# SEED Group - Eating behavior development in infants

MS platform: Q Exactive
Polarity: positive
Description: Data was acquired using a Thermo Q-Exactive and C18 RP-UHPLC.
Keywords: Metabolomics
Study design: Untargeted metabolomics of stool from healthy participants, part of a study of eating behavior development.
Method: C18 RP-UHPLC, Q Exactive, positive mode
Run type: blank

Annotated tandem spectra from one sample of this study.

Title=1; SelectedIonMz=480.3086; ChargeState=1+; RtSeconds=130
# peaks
	55.0548 -> I=2
	57.0340 -> I=4 "C3H5O+"
	57.0705 -> I=4
	67.0546 -> I=3
	69.0701 -> I=15 "C5H9+"
	79.0547 -> I=2
	81.0700 -> I=8 "C6H9+"
	83.0858 -> I=12 "C6H11+"
	84.0813 -> I=2
	85.1010 -> I=2
	90.9767 -> I=2
	95.0854 -> I=11 "C7H11+"
	97.0649 -> I=2
	97.1012 -> I=4
	108.1410 -> I=2
	109.1013 -> I=4
	121.1012 -> I=9 "C9H13+"
	135.1169 -> I=4
	139.1122 -> I=3
	145.0636 -> I=2
	199.1690 -> I=4
	265.2515 -> I=2
	339.2898 -> I=100 "C21H39O3+"
	340.2939 -> I=10
	410.6820 -> I=2
Result: LPE 18:1, C23H46NO7P, [M+H]+; lysophosphatidylethanolamine by its class-specific fragments.

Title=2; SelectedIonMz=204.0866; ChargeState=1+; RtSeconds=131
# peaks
	56.9652 -> I=2
	60.0448 -> I=16 "C2H6NO+"
	68.0018 -> I=1
	72.9376 -> I=2
	81.0339 -> I=1
	84.0445 -> I=53 "C4H6NO+"
	84.0811 -> I=1
	84.9598 -> I=2
	95.0494 -> I=8 "C6H7O+"
	96.0446 -> I=3
	97.0284 -> I=6 "C5H5O2+"
	98.0604 -> I=3
	99.0444 -> I=2
	102.0550 -> I=3
	112.1122 -> I=7
	113.9638 -> I=28
	114.0551 -> I=3
	115.1116 -> I=1
	126.0550 -> I=100 "C6H8NO2+ (C2H6O3 lost)"
	127.0387 -> I=2
	127.0591 -> I=2
	131.9743 -> I=13
	138.0547 -> I=13 "C7H8NO2+ (CH6O3 lost)"
	144.0657 -> I=10 "C6H10NO3+ (C2H4O2 lost)"
	158.1177 -> I=2
	162.0763 -> I=9 "C6H12NO4+ (C2H2O lost)"
	168.0657 -> I=2
	176.1067 -> I=2
	185.1374 -> I=11
	186.0760 -> I=11 "C8H12NO4+ (H2O lost)"
	186.1486 -> I=2
Result: The ion is C8H14NO5+.

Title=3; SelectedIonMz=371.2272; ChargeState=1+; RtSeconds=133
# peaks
	73.0287 -> I=7 "C3H5O2+"
	73.0650 -> I=1
	81.0700 -> I=2
	84.0810 -> I=1
	87.0443 -> I=4 "C4H7O2+"
	89.0598 -> I=100 "C4H9O2+ (*CCOCCO)"
	95.0857 -> I=3
	101.0599 -> I=1
	129.0546 -> I=1
	133.0859 -> I=53 "C6H13O3+ (*CCOCCOCCO)"
	134.0897 -> I=2
	135.1168 -> I=1
	177.1123 -> I=11 "C8H17O4+ (*CCOCCOCCOCCO)"
	293.9358 -> I=1
	294.9181 -> I=1
	311.9444 -> I=4
	312.9346 -> I=1
	327.2011 -> I=5 "C14H31O8+ (C2H4O lost)"
Result: Octaethylene glycol, OCCOCCOCCOCCOCCOCCOCCOCCO; C16H34O9, [M+H]+. No standard was run.
Possible structures for C16H34O9 [M+H]+ (probability): Octaethylene glycol, OCCOCCOCCOCCOCCOCCOCCOCCO: 0.91; not listed: 0.09

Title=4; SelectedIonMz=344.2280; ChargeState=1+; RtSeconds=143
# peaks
	87.0442 -> I=3
	89.0597 -> I=100 "C4H9O2+ (*CCOCCO)"
	90.0632 -> I=2
	95.0159 -> I=2
	95.0856 -> I=2
	107.0705 -> I=2
	123.1166 -> I=1
	133.0859 -> I=64 "C6H13O3+ (*CCOCCOCCO)"
	177.1122 -> I=14 "C8H17O4+ (*CCOCCOCCOCCO)"
	221.1378 -> I=1
	239.1486 -> I=3
	283.1748 -> I=3
	327.2010 -> I=24 "C14H31O8+ (NH3 lost)"
	328.2051 -> I=1
Result: heptaethylene glycol, OCCOCCOCCOCCOCCOCCOCCO; C14H30O8, [M+NH4]+. No standard was run. Likely class: Organooxygen compounds.
Possible structures for C14H30O8 [M+NH4]+ (probability): heptaethylene glycol, OCCOCCOCCOCCOCCOCCOCCO: 0.96; not listed: 0.04

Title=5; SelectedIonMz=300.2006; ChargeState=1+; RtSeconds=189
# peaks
	52.9771 -> I=2
	54.9929 -> I=2
	89.0598 -> I=100 "C4H9O2+ (*CCOCCO)"
	89.9244 -> I=3
	133.0858 -> I=51 "C6H13O3+ (*CCOCCOCCO)"
	153.9631 -> I=3
	177.1126 -> I=10
	200.0350 -> I=3
	283.1749 -> I=40 "C12H27O7+ (NH3 lost)"
	284.1763 -> I=3
Result: Hexaethylene glycol, OCCOCCOCCOCCOCCOCCO; C12H26O7, [M+NH4]+. No standard was run.
Possible structures for C12H26O7 [M+NH4]+ (probability): Hexaethylene glycol, OCCOCCOCCOCCOCCOCCO: 0.93; not listed: 0.07

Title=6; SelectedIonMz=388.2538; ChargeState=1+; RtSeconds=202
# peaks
	75.0195 -> I=1
	87.0442 -> I=2
	89.0597 -> I=100 "C4H9O2+ (*CCOCCO)"
	106.8597 -> I=2
	133.0859 -> I=53 "C6H13O3+ (*CCOCCOCCO)"
	177.1121 -> I=18 "C8H17O4+ (*CCOCCOCCOCCO)"
	270.8231 -> I=2
	283.1740 -> I=2
	329.3730 -> I=2
	356.9639 -> I=2
	369.3932 -> I=3
	371.2287 -> I=20 "C16H35O9+ (NH3 lost)"
	372.2282 -> I=2
	383.0743 -> I=1
Result: Octaethylene glycol, OCCOCCOCCOCCOCCOCCOCCOCCO; C16H34O9, [M+NH4]+. No standard was run.
Possible structures for C16H34O9 [M+NH4]+ (probability): Octaethylene glycol, OCCOCCOCCOCCOCCOCCOCCOCCO: 0.90; not listed: 0.10

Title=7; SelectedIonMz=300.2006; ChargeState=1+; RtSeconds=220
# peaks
	87.0439 -> I=1
	89.0597 -> I=100 "C4H9O2+ (*CCOCCO)"
	90.0630 -> I=2
	107.0703 -> I=2
	133.0858 -> I=51 "C6H13O3+ (*CCOCCOCCO)"
	154.1047 -> I=1
	177.1124 -> I=11
	195.1226 -> I=3
	218.7447 -> I=1
	283.1743 -> I=36 "C12H27O7+ (NH3 lost)"
Result: Hexaethylene glycol, OCCOCCOCCOCCOCCOCCO; C12H26O7, [M+NH4]+. No standard was run.
Possible structures for C12H26O7 [M+NH4]+ (probability): Hexaethylene glycol, OCCOCCOCCOCCOCCOCCO: 0.95; not listed: 0.05

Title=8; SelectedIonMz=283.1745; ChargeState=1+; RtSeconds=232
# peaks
	52.9435 -> I=4
	54.9696 -> I=4
	89.0598 -> I=100 "C4H9O2+ (*CCOCCO)"
	133.0859 -> I=42 "C6H13O3+ (*CCOCCOCCO)"
	215.8197 -> I=5
	242.2837 -> I=25
Result: Hexaethylene glycol, OCCOCCOCCOCCOCCOCCO; C12H26O7, [M+H]+. No standard was run.
Possible structures for C12H26O7 [M+H]+ (probability): Hexaethylene glycol, OCCOCCOCCOCCOCCOCCO: 0.91; not listed: 0.09

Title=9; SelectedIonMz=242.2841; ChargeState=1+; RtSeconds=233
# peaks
	57.0704 -> I=34 "C4H9+"
	71.0859 -> I=30 "C5H11+"
	85.1013 -> I=23 "C6H13+"
	134.8255 -> I=4
	160.1702 -> I=5
	166.8290 -> I=4
	168.0576 -> I=7
	242.2844 -> I=100 "C16H36N+ precursor"
Result: The ion is C16H36N+.

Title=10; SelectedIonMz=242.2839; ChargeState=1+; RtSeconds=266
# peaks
	57.0703 -> I=37 "C4H9+"
	71.0857 -> I=33 "C5H11+"
	85.1013 -> I=18 "C6H13+"
	166.0586 -> I=1
	168.0577 -> I=2
	242.2840 -> I=100 "C16H36N+ precursor"
Result: The ion is C16H36N+.

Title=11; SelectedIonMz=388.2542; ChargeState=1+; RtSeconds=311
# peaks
	53.8933 -> I=1
	87.0442 -> I=2
	89.0597 -> I=100 "C4H9O2+ (*CCOCCO)"
	130.0860 -> I=2
	133.0859 -> I=60 "C6H13O3+ (*CCOCCOCCO)"
	133.8922 -> I=2
	177.1121 -> I=15 "C8H17O4+ (*CCOCCOCCOCCO)"
	221.1399 -> I=2
	309.9074 -> I=2
	327.1989 -> I=2
	371.2282 -> I=17 "C16H35O9+ (NH3 lost)"
Result: Octaethylene glycol, OCCOCCOCCOCCOCCOCCOCCOCCO; C16H34O9, [M+NH4]+. No standard was run.
Possible structures for C16H34O9 [M+NH4]+ (probability): Octaethylene glycol, OCCOCCOCCOCCOCCOCCOCCOCCO: 0.90; not listed: 0.10

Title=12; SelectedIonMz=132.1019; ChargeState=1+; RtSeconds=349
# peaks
	69.0701 -> I=5 "C5H9+ (CH5NO2 lost)"
	86.0965 -> I=100 "C5H12N+ (CH2O2 lost)"
	87.0997 -> I=4
	88.0042 -> I=21
	89.0020 -> I=10
	90.9766 -> I=2
	97.0095 -> I=12
	98.0071 -> I=7
	100.0136 -> I=1
	115.9641 -> I=4
	117.9593 -> I=3
	132.1019 -> I=2 "C6H14NO2+ precursor"
Result: Likely formula C6H13NO2 ([M+H]+, ion C6H14NO2+).
Possible structures for C6H13NO2 [M+H]+ (probability): Leucine, CC(C)CC(N)C(=O)O: 0.12; Isoleucine, CCC(C)C(N)C(=O)O: 0.06; Norleucine, CCCCC(N)C(=O)O: 0.04; not listed: 0.78

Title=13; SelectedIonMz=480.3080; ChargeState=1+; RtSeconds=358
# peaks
	55.0546 -> I=3
	57.0339 -> I=5 "C3H5O+"
	57.0703 -> I=4 "C4H9+"
	67.0545 -> I=5 "C5H7+"
	69.0701 -> I=11 "C5H9+"
	71.0857 -> I=2
	79.0542 -> I=2
	81.0700 -> I=8 "C6H9+"
	83.0856 -> I=10 "C6H11+"
	85.1013 -> I=2
	93.0698 -> I=4
	95.0854 -> I=10 "C7H11+"
	97.0648 -> I=2
	97.1011 -> I=7 "C7H13+"
	107.0853 -> I=2
	109.1011 -> I=6 "C8H13+"
	111.1167 -> I=3
	121.1011 -> I=6 "C9H13+"
	123.1167 -> I=2
	135.1167 -> I=5 "C10H15+"
	149.1328 -> I=3
	163.1478 -> I=1
	247.2410 -> I=2
	265.2526 -> I=2
	308.2942 -> I=2
	338.2770 -> I=1
	339.2894 -> I=100 "C21H39O3+"
	340.2924 -> I=10
	447.3453 -> I=1
Result: LPE 18:1, C23H46NO7P, [M+H]+; lysophosphatidylethanolamine by its class-specific fragments. The chain is known only by its carbons and double bonds.

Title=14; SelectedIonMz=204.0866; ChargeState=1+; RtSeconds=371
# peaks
	60.0449 -> I=8 "C2H6NO+"
	84.0444 -> I=59 "C4H6NO+"
	84.0811 -> I=2
	86.0961 -> I=2
	90.9764 -> I=4
	95.0490 -> I=2
	96.0444 -> I=2
	97.0282 -> I=4
	103.0142 -> I=2
	103.0387 -> I=2
	112.1121 -> I=11
	113.9637 -> I=16
	116.1566 -> I=2
	122.0606 -> I=2
	126.0550 -> I=100 "C6H8NO2+ (C2H6O3 lost)"
	127.0390 -> I=3
	127.0582 -> I=2
	129.1385 -> I=9
	131.9744 -> I=9
	138.0548 -> I=14 "C7H8NO2+ (CH6O3 lost)"
	144.0658 -> I=13 "C6H10NO3+ (C2H4O2 lost)"
	162.0768 -> I=4 "C6H12NO4+ (C2H2O lost)"
	162.0902 -> I=2
	162.9072 -> I=8
	168.0654 -> I=4
	185.1364 -> I=4
	186.0757 -> I=11 "C8H12NO4+ (H2O lost)"
	186.1112 -> I=2
	200.9258 -> I=2
	201.1885 -> I=2
	204.0846 -> I=3 "C8H14NO5+ precursor"
Result: The ion is C8H14NO5+.

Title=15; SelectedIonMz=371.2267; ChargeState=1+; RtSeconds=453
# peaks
	57.0704 -> I=1
	73.0287 -> I=5 "C3H5O2+"
	73.0650 -> I=2
	81.0699 -> I=2
	87.0440 -> I=5 "C4H7O2+"
	89.0597 -> I=100 "C4H9O2+ (*CCOCCO)"
	90.0631 -> I=1
	95.0855 -> I=2
	107.0700 -> I=1
	109.1012 -> I=4
	133.0859 -> I=61 "C6H13O3+ (*CCOCCOCCO)"
	134.0896 -> I=1
	135.1171 -> I=2
	147.1171 -> I=2
	177.1118 -> I=12 "C8H17O4+ (*CCOCCOCCOCCO)"
	292.9053 -> I=1
	311.9429 -> I=1
	327.2011 -> I=4 "C14H31O8+ (C2H4O lost)"
	330.9211 -> I=6
	348.9312 -> I=3
	350.8759 -> I=4
	352.8709 -> I=4
	368.8861 -> I=2
Result: Octaethylene glycol, OCCOCCOCCOCCOCCOCCOCCOCCO; C16H34O9, [M+H]+. No standard was run.
Possible structures for C16H34O9 [M+H]+ (probability): Octaethylene glycol, OCCOCCOCCOCCOCCOCCOCCOCCO: 0.90; not listed: 0.10

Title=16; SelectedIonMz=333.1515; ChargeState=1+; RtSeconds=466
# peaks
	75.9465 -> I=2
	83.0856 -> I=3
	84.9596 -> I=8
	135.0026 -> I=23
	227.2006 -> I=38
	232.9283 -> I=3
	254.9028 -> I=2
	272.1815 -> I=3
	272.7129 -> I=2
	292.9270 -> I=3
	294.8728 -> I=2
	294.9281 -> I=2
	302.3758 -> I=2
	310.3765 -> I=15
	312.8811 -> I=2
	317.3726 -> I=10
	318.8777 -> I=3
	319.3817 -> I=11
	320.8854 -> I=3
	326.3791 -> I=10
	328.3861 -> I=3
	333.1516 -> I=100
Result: No annotation.

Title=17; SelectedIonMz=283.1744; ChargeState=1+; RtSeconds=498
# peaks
	55.0547 -> I=3
	57.0703 -> I=11
	67.0546 -> I=3
	69.0702 -> I=8
	71.0858 -> I=6
	81.0700 -> I=6
	83.0856 -> I=7
	84.9597 -> I=5
	85.1012 -> I=3
	87.0441 -> I=3 "C4H7O2+"
	89.0597 -> I=100 "C4H9O2+"
	93.0698 -> I=2
	95.0854 -> I=7
	97.0648 -> I=3
	97.1012 -> I=7
	107.0701 -> I=3
	107.0853 -> I=5
	109.1009 -> I=3
	111.0804 -> I=2
	111.1167 -> I=2
	121.1013 -> I=6
	125.0961 -> I=2
	133.0859 -> I=45 "C6H13O3+"
	135.1167 -> I=6
	149.1324 -> I=4
	177.1118 -> I=7 "C8H17O4+"
	204.9327 -> I=4
	232.9282 -> I=7
	236.9495 -> I=3
	239.1489 -> I=8 "C10H23O6+ (C2H4O lost)"
	247.2415 -> I=5
	250.9382 -> I=4
	259.9650 -> I=3
	264.9951 -> I=6
	265.2510 -> I=3
	283.1759 -> I=6 "C12H27O7+ precursor"
Result: Level 3: C12H26O7 | [M+H]+ | Hexaethylene glycol or isomer | OCCOCCOCCOCCOCCOCCO
